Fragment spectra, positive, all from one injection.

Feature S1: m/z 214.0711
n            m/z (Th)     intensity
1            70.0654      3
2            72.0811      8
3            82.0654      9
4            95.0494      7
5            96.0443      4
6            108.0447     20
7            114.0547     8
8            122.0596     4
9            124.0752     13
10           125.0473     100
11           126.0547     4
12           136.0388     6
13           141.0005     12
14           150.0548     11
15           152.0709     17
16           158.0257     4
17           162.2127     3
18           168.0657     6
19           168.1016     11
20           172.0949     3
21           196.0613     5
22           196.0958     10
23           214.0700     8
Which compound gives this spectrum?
C9H12NO5+; most likely C9H11NO5 as [M+H]+. No structure assigned. Elutes at 40 s.
Structure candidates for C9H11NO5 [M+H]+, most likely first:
  2-(3,4-dihydroxyanilino)-3-hydroxypropanoic acid, O=C(O)C(CO)Nc1ccc(O)c(O)c1 (in silico) (13%)
  none of these (87%)

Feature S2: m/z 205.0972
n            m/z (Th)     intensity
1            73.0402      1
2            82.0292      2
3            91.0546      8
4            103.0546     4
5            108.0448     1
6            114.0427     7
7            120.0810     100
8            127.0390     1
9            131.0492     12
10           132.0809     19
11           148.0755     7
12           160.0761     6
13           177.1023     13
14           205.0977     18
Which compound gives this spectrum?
Main product ions: 177.1023 C10H13N2O+, 132.0809 C9H10N+, 120.0810 C8H10N+. The ion is C11H13N2O2+. Likely class: Carboxylic acids and derivatives. Elutes at 42 s.

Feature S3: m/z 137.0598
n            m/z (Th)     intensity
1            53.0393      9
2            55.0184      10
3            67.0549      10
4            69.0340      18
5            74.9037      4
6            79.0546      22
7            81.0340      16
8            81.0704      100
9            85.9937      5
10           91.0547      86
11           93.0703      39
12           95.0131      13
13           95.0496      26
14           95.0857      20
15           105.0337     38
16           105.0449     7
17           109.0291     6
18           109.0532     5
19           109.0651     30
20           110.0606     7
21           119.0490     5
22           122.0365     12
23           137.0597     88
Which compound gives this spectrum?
The ion is C8H9O2+. Likely class: Benzene and substituted derivatives. Elutes at 42 s.

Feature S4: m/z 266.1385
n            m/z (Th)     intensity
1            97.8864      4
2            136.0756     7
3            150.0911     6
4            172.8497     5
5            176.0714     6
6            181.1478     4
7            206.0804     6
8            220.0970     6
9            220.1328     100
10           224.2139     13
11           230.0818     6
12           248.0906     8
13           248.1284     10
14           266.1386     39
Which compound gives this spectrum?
Assigned ions: 248.1284 C14H18NO3+, 220.1328 C13H18NO2+, 220.0970 C12H14NO3+, 176.0714 C10H10NO2+, 150.0911 C9H12NO+, 136.0756 C8H10NO+. The ion is C14H20NO4+. Elutes at 46 s.

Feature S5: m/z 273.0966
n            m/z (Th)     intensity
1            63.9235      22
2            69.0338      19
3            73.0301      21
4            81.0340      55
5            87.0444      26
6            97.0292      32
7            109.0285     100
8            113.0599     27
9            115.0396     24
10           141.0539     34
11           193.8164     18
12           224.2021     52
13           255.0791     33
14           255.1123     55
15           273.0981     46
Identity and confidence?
The ion is C12H17O7+. Elutes at 47 s.

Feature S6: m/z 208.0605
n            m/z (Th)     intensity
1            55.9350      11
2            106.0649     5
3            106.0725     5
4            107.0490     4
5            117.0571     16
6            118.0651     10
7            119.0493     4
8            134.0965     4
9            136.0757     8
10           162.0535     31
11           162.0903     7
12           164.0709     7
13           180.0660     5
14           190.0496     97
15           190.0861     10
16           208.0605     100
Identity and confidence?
Fragment formulas: 190.0496 C10H8NO3+, 136.0757 C8H10NO+, 118.0651 C8H8N+. C10H10NO4+; most likely C10H9NO4 as [M+H]+. No structure assigned. Elutes at 55 s.

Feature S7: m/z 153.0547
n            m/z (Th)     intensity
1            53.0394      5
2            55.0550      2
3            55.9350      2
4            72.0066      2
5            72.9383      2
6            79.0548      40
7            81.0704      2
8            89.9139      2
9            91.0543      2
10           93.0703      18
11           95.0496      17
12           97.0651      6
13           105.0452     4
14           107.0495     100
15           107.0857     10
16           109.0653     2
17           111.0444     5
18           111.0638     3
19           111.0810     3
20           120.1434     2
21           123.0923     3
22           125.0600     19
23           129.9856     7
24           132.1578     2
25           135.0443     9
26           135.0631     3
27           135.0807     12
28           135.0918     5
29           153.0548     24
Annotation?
Main product ions: 125.0600 C7H9O2+, 107.0495 C7H7O+, 95.0496 C6H7O+, 79.0548 C6H7+. The ion is C8H9O3+. Elutes at 60 s.

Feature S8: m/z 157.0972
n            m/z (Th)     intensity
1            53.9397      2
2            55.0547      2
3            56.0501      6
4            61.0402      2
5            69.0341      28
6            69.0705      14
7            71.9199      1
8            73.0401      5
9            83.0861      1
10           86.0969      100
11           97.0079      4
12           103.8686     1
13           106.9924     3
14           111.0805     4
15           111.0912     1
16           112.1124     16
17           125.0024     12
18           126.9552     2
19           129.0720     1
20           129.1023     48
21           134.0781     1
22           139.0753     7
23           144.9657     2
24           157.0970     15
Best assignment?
The ion is C7H13N2O2+. Elutes at 73 s.

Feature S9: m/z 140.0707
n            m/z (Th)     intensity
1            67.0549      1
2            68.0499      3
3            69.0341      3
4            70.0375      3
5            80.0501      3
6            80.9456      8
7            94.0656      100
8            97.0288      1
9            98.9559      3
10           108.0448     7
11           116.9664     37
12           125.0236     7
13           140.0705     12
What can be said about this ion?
C7H10NO2+; most likely C7H9NO2 as [M+H]+. No structure assigned. Elutes at 93 s.
Structure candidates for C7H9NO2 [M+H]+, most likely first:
  2-pyrrol-1-ylpropanoic acid, CC(C(=O)O)n1cccc1 (12%)
  none of these (88%)

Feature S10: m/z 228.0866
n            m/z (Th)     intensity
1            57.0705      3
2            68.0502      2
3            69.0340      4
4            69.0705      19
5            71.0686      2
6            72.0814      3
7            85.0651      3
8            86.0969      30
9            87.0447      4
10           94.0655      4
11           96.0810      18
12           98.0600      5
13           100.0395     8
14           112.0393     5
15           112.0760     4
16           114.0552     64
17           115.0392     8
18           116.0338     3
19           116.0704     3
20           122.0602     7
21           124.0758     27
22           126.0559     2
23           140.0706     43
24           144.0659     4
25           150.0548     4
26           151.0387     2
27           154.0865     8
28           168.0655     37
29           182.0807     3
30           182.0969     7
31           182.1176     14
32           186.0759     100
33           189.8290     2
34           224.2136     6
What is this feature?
C10H14NO5+; most likely C10H13NO5 as [M+H]+. No structure assigned. Elutes at 97 s.

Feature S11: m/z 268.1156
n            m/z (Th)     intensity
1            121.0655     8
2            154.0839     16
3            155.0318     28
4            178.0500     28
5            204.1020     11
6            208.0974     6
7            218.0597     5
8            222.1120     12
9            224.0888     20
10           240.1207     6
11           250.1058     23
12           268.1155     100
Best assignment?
C11H19NNaO5+; most likely C11H19NO5 as [M+Na]+. No structure assigned. Likely class: Carboxylic acids and derivatives. Elutes at 100 s.

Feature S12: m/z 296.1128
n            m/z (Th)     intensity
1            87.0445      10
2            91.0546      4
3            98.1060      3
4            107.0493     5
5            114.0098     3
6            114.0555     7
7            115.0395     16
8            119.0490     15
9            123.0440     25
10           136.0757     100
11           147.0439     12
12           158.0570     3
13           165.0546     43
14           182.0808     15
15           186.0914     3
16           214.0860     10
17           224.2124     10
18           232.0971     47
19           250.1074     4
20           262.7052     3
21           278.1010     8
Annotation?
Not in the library, but it fragments like a known compound (CCC(=O)NC(Cc1ccc(O)cc1)C(=O)O) offset by +58.0055 = +C2H2O2. 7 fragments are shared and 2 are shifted. Ion C14H18NO6+, neutral C14H17NO6. Treat the relationship as a lead only. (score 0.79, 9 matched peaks). Elutes at 103 s.

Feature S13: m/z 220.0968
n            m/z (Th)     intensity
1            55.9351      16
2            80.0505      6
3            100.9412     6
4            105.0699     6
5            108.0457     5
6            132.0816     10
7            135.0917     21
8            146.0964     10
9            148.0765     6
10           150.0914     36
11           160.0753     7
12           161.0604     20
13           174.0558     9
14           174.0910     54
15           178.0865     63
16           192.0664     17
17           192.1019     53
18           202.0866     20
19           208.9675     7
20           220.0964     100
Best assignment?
The ion is C12H14NO3+. Elutes at 105 s.

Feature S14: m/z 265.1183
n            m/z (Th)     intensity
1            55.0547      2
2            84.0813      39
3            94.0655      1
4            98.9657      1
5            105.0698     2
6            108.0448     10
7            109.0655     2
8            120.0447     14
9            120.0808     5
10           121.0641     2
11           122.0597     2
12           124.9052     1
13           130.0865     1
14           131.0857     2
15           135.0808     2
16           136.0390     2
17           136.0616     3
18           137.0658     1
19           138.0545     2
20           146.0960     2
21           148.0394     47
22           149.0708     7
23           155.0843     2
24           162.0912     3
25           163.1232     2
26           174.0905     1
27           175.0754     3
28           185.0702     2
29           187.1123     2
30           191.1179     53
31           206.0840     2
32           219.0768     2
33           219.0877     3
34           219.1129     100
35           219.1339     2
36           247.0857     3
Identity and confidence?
C13H17N2O4+; most likely C13H16N2O4 as [M+H]+. No structure assigned. Elutes at 108 s.

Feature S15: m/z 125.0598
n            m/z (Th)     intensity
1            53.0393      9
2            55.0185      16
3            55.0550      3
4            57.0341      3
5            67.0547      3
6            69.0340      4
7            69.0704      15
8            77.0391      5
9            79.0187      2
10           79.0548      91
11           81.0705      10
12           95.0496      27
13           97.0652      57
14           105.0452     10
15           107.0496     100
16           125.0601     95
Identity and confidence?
The ion is C7H9O2+. Elutes at 114 s.

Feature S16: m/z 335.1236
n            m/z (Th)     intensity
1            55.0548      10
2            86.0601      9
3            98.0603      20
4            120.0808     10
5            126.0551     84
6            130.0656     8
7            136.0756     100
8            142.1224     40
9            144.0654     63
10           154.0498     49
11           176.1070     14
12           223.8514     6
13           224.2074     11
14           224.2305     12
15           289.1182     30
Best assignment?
Best ion formula, uncertain: C16H19N2O6+. Elutes at 114 s.

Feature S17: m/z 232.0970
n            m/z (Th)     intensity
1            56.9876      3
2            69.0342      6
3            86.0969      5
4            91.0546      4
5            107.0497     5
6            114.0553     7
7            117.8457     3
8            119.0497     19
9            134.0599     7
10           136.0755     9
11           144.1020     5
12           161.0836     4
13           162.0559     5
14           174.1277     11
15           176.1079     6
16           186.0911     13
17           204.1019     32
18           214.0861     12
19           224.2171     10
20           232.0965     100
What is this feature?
Peaks explained: 204.1019 C12H14NO2+, 119.0497 C8H7O+. The ion is C13H14NO3+. Elutes at 118 s.

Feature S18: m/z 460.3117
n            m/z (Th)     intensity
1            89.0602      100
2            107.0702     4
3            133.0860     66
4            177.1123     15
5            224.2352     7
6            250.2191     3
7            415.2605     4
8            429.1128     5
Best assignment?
Fragment formulas: 177.1123 C8H17O4+, 133.0860 C6H13O3+, 89.0602 C4H9O2+. C20H46NO10+; most likely C20H42O10 as [M+NH4]+. No structure assigned. Elutes at 120 s.
Structure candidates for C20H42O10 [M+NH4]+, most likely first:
  OCCOCCOCCOCCOCCCCOCCOCCOCCOCCO (48%)
  PEG-10EO, CCOCCOCCOCCOCCOCCOCCOCCOCCOCCO (8%)
  none of these (44%)

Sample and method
The study covers: Botrytis cinerea, Bacillus subtilis
Instrument: Q Exactive HF
Preparation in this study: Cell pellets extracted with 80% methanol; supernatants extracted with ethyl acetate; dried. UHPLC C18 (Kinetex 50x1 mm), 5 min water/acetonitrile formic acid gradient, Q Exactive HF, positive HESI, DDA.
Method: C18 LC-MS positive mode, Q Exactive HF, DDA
Title: Botrytis-Bacillus - Interaction
Accession: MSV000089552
